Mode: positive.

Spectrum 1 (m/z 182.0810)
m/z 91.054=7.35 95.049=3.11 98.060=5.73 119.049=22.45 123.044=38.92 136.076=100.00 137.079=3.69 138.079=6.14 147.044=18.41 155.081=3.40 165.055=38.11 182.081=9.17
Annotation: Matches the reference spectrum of Tyrosine. Formula C9H11NO3, ion [M+H]+, structure NC(Cc1ccc(O)cc1)C(=O)O. Belongs to Organic acids and derivatives > Carboxylic acids and derivatives. Retention 0.3 min.
Assigned peaks: 182.081 C9H12NO3+ precursor; 165.055 C9H9O3+ (NH3 lost); 147.044 C9H7O2+ (H2O + NH3 lost); 136.076 C8H10NO+ (CH2O2 lost); 123.044 C7H7O2+ (C2H5NO lost); 119.049 C8H7O+ (CH5NO2 lost); 95.049 C6H7O+ (C3H5NO2 lost); 91.054 C7H7+ (C2H5NO3 lost)

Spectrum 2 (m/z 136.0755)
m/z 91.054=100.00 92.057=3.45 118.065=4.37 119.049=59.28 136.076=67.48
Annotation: Composition C8H10NO+; not identified further. May be an in-source fragment. Estimated probability 1.00. Retention 0.4 min.
Assigned peaks: 136.076 C8H10NO+ precursor; 119.049 C8H7O+ (NH3 lost); 118.065 C8H8N+ (H2O lost); 91.054 C7H7+ (CH3NO lost)

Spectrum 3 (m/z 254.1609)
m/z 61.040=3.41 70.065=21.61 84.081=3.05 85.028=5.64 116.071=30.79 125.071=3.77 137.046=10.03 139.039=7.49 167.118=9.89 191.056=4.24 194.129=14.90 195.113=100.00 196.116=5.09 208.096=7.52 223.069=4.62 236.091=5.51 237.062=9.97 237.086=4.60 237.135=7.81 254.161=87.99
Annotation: Composition C11H20N5O2+; not identified further. Estimated probability 1.00. Retention 0.4 min.
Assigned peaks: 254.161 C11H20N5O2+ precursor; 237.135 C11H17N4O2+ (NH3 lost); 195.113 C10H15N2O2+ (CH5N3 lost); 194.129 C10H16N3O+ (CH4N2O lost); 167.118 C9H15N2O+ (C2H5N3O lost); 137.046 C5H5N4O+ (C6H15NO lost); 116.071 C5H10NO2+ (C6H10N4 lost); 85.028 C4H5O2+ (C7H15N5 lost); 70.065 C4H8N+ (C7H12N4O2 lost)

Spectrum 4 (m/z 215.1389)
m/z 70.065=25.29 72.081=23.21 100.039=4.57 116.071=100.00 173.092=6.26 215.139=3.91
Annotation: Neutral formula C10H18N2O3 ([M+H]+); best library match Valylproline, SMILES CC(C)C(N)C(=O)N1CCCC1C(=O)O. Belongs to Organic acids and derivatives > Carboxylic acids and derivatives. Retention 0.5 min.
Assigned peaks: 215.139 C10H19N2O3+ precursor; 116.071 C5H10NO2+ from *N1CCCC1C(=O)O; 72.081 C4H10N+ valine immonium; 70.065 C4H8N+ pyrrolinium (proline/pyrrolidine immonium)

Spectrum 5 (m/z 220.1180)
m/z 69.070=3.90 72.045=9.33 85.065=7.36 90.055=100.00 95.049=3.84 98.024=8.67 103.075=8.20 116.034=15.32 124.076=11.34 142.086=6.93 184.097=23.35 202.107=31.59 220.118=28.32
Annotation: Neutral formula C9H17NO5 ([M+H]+); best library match pantothenic acid, SMILES C(=O)(NCCC(=O)O)C(O)C(C)(C)CO. Compound class: Organooxygen compounds. Retention 0.5 min.
Assigned peaks: 220.118 C9H18NO5+ precursor; 202.107 C9H16NO4+ (H2O lost); 184.097 C9H14NO3+ (2 H2O lost); 142.086 C7H12NO2+ (C2H6O3 lost); 124.076 C7H10NO+ (C2H8O4 lost); 116.034 C4H6NO3+ from *C(=O)NCCC(=O)O; 103.075 C5H11O2+ from *C(O)C(C)(C)CO; 98.024 C4H4NO2+ (C5H14O3 lost); 95.049 C6H7O+ (C3H11NO4 lost); 90.055 C3H8NO2+ (C6H10O3 lost); 85.065 C5H9O+ (C4H9NO4 lost); 72.045 C3H6NO+ (C6H12O4 lost); 69.070 C5H9+ (C4H9NO5 lost)

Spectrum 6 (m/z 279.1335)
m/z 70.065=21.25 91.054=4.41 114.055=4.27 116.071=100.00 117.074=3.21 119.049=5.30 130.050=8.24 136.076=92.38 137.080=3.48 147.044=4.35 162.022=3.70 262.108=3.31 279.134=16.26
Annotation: Level 2: tyrosyl-proline | C14H18N2O4 | [M+H]+ | NC(Cc1ccc(O)cc1)C(=O)N1CCCC1C(=O)O. Retention 0.6 min.
Assigned peaks: 279.134 C14H19N2O4+ precursor; 262.108 C14H16NO4+ (NH3 lost); 147.044 C9H7O2+ (C5H12N2O2 lost); 136.076 C8H10NO+ tyrosine immonium; 119.049 C8H7O+ (C6H12N2O3 lost); 116.071 C5H10NO2+ from *N1CCCC1C(=O)O; 114.055 C5H8NO2+ from *N1CCCC1C(=O)O; 91.054 C7H7+ benzyl/tropylium; 70.065 C4H8N+ pyrrolinium (proline/pyrrolidine immonium)

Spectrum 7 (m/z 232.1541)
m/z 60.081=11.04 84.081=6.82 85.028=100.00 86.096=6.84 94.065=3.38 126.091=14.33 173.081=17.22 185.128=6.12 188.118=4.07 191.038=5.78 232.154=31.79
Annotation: Lipid: CAR 4:0 (C11H21NO4, [M+H]+). Retention 0.6 min.
Assigned peaks: 232.154 C11H22NO4+ precursor; 173.081 C8H13O4+ (C3H9N lost); 126.091 C7H12NO+ (C4H10O3 lost); 86.096 C5H12N+ (C6H10O4 lost); 85.028 C4H5O2+ (C7H17NO2 lost); 84.081 C5H10N+ (C6H12O4 lost); 60.081 C3H10N+ (C8H12O4 lost)

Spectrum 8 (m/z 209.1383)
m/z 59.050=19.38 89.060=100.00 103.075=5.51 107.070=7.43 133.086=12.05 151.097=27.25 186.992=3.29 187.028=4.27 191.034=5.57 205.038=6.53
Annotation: Likely formula C9H20O5 ([M+H]+, ion C9H21O5+). Likely class: Organooxygen compounds. Estimated probability 0.98. Retention 0.7 min.
Assigned peaks: 151.097 C6H15O4+ (C3H6O lost); 133.086 C6H13O3+ (C3H8O2 lost); 107.070 C4H11O3+ (C5H10O2 lost); 103.075 C5H11O2+ (C4H10O3 lost); 89.060 C4H9O2+ (C5H12O3 lost); 59.050 C3H7O+ (C6H14O4 lost)
Ranked candidates for C9H20O5 [M+H]+: 2-[2-[2-(2-hydroxyethoxy)ethoxy]ethoxy]propan-1-ol, CC(CO)OCCOCCOCCO (in silico): 0.16; COCCOCCOCCOCCO: 0.06; other: 0.78

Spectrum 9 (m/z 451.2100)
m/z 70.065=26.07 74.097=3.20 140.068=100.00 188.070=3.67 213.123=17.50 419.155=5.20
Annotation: Not annotated. Retention 0.8 min.

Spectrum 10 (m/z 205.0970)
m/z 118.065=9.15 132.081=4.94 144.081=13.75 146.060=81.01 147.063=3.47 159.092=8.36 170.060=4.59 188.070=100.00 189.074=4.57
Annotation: [M+H]+ of Tryptophan (C11H12N2O2); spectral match. NC(Cc1c[nH]c2ccccc12)C(=O)O Ambiguous: O=C(O)CNCc1c[nH]c2ccccc12 fits too. Retention 0.8 min.
Assigned peaks: 188.070 C11H10NO2+ (NH3 lost); 170.060 C11H8NO+ (H2O + NH3 lost); 159.092 C10H11N2+ (CH2O2 lost); 146.060 C9H8NO+ (C2H5NO lost); 144.081 C10H10N+ (CH3NO2 lost); 132.081 C9H10N+ (C2H3NO2 lost); 118.065 C8H8N+ (C3H5NO2 lost)

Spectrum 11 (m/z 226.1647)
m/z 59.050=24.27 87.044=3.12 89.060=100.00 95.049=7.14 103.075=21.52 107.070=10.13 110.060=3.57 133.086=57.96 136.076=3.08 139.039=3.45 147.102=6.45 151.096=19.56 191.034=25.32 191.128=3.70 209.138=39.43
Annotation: Likely formula C9H20O5 ([M+NH4]+, ion C9H24NO5+). Likely class: Organooxygen compounds. Estimated probability 0.98. Retention 0.8 min.
Assigned peaks: 209.138 C9H21O5+ (NH3 lost); 151.096 C6H15O4+ (C3H9NO lost); 147.102 C7H15O3+ (C2H9NO2 lost); 133.086 C6H13O3+ (C3H11NO2 lost); 107.070 C4H11O3+ (C5H13NO2 lost); 103.075 C5H11O2+ (C4H13NO3 lost); 95.049 C6H7O+ (C3H17NO4 lost); 89.060 C4H9O2+ (C5H15NO3 lost); 59.050 C3H7O+ (C6H17NO4 lost)
Ranked candidates for C9H20O5 [M+NH4]+: COCCOCCOCCOCCO: 0.45; 3-[2-[2-(2-hydroxyethoxy)ethoxy]ethoxy]propan-1-ol, OCCCOCCOCCOCCO (in silico): 0.05; 1-[2-[2-(2-hydroxyethoxy)ethoxy]ethoxy]propan-2-ol, CC(O)COCCOCCOCCO (in silico): 0.03; other: 0.47

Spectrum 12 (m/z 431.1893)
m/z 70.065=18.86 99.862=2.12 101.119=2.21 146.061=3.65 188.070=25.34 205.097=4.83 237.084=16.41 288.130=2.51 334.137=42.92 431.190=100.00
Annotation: Unassigned. Retention 0.9 min.

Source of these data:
Sample origin: Homo sapiens
Acquired on: Q Exactive
Preparation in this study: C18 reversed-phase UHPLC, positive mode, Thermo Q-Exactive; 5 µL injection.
Study design: Human samples (likely saliva cortisol series) collected at several times of day and profiled by untargeted LC-MS as part of a SEED project. The design supports comparing collection time points within the same subject.
Time: 10:00
Method: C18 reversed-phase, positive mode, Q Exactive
Dataset: SEED - - part 1 Jan 2018
